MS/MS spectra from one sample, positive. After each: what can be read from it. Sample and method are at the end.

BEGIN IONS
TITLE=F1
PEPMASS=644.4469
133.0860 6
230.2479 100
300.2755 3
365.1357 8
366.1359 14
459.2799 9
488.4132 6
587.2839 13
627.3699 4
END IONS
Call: No annotation. Elutes at 52 s.

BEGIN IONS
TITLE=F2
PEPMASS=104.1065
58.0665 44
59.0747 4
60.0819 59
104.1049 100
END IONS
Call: No annotation. Elutes at 24 s.

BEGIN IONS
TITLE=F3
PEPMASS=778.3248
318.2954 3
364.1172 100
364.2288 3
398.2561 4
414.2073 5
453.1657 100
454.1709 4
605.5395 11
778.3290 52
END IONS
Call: Unknown. Elutes at 38 s.

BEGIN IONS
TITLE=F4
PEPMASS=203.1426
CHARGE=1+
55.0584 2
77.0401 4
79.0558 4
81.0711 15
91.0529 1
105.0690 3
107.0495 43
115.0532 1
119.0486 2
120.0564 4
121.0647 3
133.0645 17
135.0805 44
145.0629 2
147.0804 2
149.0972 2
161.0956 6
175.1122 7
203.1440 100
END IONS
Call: The ion is C14H19O+. Estimated probability 1.00. Elutes at 47 s.
Annotated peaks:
  203.1440 C14H19O+ precursor
  175.1122 C12H15O+
  161.0956 C11H13O+
  149.0972 C10H13O+
  147.0804 C10H11O+
  135.0805 C9H11O+
  133.0645 C9H9O+
  121.0647 C8H9O+
  119.0486 C8H7O+
  107.0495 C7H7O+
  105.0690 C8H9+
  81.0711 C6H9+

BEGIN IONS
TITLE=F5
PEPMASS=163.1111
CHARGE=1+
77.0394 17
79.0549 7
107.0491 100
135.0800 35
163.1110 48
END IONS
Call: The ion is C11H15O+. Estimated probability 1.00. Elutes at 32 s.
Annotated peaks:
  163.1110 C11H15O+ precursor
  135.0800 C9H11O+
  107.0491 C7H7O+
  79.0549 C6H7+
  77.0394 C6H5+

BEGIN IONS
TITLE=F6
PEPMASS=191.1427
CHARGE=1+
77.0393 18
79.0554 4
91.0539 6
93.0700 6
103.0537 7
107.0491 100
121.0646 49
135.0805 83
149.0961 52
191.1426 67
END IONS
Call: The ion is C13H19O+. May be an in-source fragment. Estimated probability 1.00. Elutes at 42 s.
Annotated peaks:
  191.1426 C13H19O+ precursor
  149.0961 C10H13O+
  135.0805 C9H11O+
  121.0646 C8H9O+
  107.0491 C7H7O+
  103.0537 C8H7+
  93.0700 C7H9+
  91.0539 C7H7+
  77.0393 C6H5+

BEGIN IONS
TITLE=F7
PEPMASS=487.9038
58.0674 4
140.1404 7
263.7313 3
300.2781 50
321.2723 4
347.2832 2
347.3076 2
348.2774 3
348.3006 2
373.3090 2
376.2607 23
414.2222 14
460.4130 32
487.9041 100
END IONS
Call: Unassigned. Elutes at 36 s.

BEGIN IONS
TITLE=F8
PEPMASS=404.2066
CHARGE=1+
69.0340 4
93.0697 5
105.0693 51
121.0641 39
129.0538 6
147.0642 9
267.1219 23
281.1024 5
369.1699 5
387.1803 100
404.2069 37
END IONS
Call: Ion C22H30NO6+, likely [M+NH4]+ of C22H26O6; structure open. Estimated probability 0.99. Elutes at 30 s.
Ranked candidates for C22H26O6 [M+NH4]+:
  Cc1ccc(C2OC3COC(c4ccc(C)cc4)OC3C(C(O)CO)O2)cc1, p=0.47
  Cc1cccc(C2OC3COC(c4cccc(C)c4)OC3C(C(O)CO)O2)c1, p=0.06
  Cc1ccccc1C1OC2COC(c3ccccc3C)OC2C(C(O)CO)O1, p=0.05
  Cc1ccc(C2OCC(C3OC(c4ccc(C)cc4)OC3C(O)CO)O2)cc1, p=0.04
  something else, p=0.38
Annotated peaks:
  404.2069 C22H30NO6+ precursor
  387.1803 C22H27O6+
  369.1699 C22H25O5+
  281.1024 C14H17O6+
  267.1219 C14H19O5+
  147.0642 C6H11O4+
  129.0538 C6H9O3+
  121.0641 C8H9O+
  105.0693 C8H9+
  93.0697 C7H9+
  69.0340 C4H5O+

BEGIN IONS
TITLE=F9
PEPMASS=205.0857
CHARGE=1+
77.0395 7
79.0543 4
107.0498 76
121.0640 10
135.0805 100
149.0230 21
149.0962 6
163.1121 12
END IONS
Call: The ion is C12H13O3+. Estimated probability 0.94. Elutes at 55 s.
Annotated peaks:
  149.0962 C10H13O+
  149.0230 C8H5O3+
  135.0805 C9H11O+
  121.0640 C8H9O+
  107.0498 C7H7O+
  77.0395 C6H5+

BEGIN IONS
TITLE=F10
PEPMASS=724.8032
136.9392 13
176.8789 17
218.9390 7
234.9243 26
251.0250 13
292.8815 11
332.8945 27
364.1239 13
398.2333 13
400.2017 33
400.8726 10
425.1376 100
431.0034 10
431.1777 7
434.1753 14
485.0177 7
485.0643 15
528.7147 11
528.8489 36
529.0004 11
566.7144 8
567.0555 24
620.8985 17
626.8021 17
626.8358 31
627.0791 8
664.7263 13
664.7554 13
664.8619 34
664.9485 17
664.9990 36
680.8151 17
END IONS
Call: No annotation. Elutes at 29 s.

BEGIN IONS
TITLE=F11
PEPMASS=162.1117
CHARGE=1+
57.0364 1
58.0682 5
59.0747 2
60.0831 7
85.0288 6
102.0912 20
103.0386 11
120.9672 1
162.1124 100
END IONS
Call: The ion is C7H16NO3+. Estimated probability 1.00. Elutes at 22 s.
Annotated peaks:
  162.1124 C7H16NO3+ precursor
  103.0386 C4H7O3+
  102.0912 C5H12NO+
  85.0288 C4H5O2+

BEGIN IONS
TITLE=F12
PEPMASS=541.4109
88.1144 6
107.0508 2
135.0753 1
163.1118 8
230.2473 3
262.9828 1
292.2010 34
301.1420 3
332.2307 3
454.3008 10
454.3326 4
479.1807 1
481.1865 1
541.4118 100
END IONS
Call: No annotation. Elutes at 54 s.

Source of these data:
Source: Mus musculus
Study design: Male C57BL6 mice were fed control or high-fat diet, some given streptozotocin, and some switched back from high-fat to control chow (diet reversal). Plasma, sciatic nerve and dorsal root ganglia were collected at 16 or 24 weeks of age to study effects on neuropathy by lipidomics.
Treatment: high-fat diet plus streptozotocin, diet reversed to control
Time: 24 weeks of age
Material: dorsal root ganglia
Strain: C57BL/6
Data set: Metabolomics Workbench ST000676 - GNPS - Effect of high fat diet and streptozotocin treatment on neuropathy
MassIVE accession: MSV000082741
